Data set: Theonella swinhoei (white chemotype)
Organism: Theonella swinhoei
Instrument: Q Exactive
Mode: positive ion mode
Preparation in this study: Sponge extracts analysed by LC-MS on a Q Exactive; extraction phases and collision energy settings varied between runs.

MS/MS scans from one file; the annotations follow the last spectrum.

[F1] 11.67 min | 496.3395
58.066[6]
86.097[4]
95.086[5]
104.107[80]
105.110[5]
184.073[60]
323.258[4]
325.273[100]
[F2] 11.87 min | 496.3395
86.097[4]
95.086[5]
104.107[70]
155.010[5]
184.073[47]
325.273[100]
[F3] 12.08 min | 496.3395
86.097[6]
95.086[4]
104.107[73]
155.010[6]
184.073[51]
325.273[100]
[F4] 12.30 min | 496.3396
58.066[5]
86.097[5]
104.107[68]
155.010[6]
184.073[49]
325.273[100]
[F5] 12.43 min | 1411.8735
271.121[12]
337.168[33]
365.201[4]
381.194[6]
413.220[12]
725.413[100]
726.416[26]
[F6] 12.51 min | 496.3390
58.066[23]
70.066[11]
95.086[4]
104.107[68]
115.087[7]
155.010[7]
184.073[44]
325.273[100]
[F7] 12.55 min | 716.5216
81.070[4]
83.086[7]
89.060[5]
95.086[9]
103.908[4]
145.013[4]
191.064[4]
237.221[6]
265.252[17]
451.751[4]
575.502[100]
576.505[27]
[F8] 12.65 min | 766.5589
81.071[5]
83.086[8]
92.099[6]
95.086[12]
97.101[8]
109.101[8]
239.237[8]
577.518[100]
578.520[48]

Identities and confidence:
F1 (496.3395): LPC 16:0, C24H50NO7P, [M+H]+; lysophosphatidylcholine by its class-specific fragments.
Peak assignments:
  58.066: C3H8N+
  86.097: C5H12N+
  95.086: C7H11+
  104.107: C5H14NO+
  184.073: C5H15NO4P+
F2 (496.3395): [M+H]+ of LPC 16:0, C24H50NO7P (rule-based lipid annotation).
Peak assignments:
  86.097: C5H12N+
  95.086: C7H11+
  104.107: C5H14NO+
  155.010: C3H8O5P+
  184.073: C5H15NO4P+
F3 (496.3395): Fragments are those of a lysophosphatidylcholine. Mass fits LPC 16:0, C24H50NO7P, as [M+H]+.
Peak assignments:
  86.097: C5H12N+
  95.086: C7H11+
  104.107: C5H14NO+
  155.010: C3H8O5P+
  184.073: C5H15NO4P+
F4 (496.3396): lysophosphatidylcholine; LPC 16:0; C24H50NO7P; [M+H]+.
Peak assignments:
  58.066: C3H8N+
  86.097: C5H12N+
  104.107: C5H14NO+
  155.010: C3H8O5P+
  184.073: C5H15NO4P+
F5 (1411.8735): Unknown.
F6 (496.3390): Level 3: LPC 16:0 | C24H50NO7P | [M+H]+.
Peak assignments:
  58.066: C3H8N+
  70.066: C4H8N+
  95.086: C7H11+
  104.107: C5H14NO+
  155.010: C3H8O5P+
  184.073: C5H15NO4P+
F7 (716.5216): PE 34:2, C39H74NO8P, [M+H]+; phosphatidylethanolamine by its class-specific fragments.
Peak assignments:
  81.070: C6H9+
  83.086: C6H11+
  95.086: C7H11+
  145.013: C5H5O5+
F8 (766.5589): Lipid: PG 34:1 (C40H77O10P, [M+NH4]+).
Peak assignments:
  81.071: C6H9+
  83.086: C6H11+
  95.086: C7H11+
  97.101: C7H13+
  109.101: C8H13+
  239.237: C16H31O+
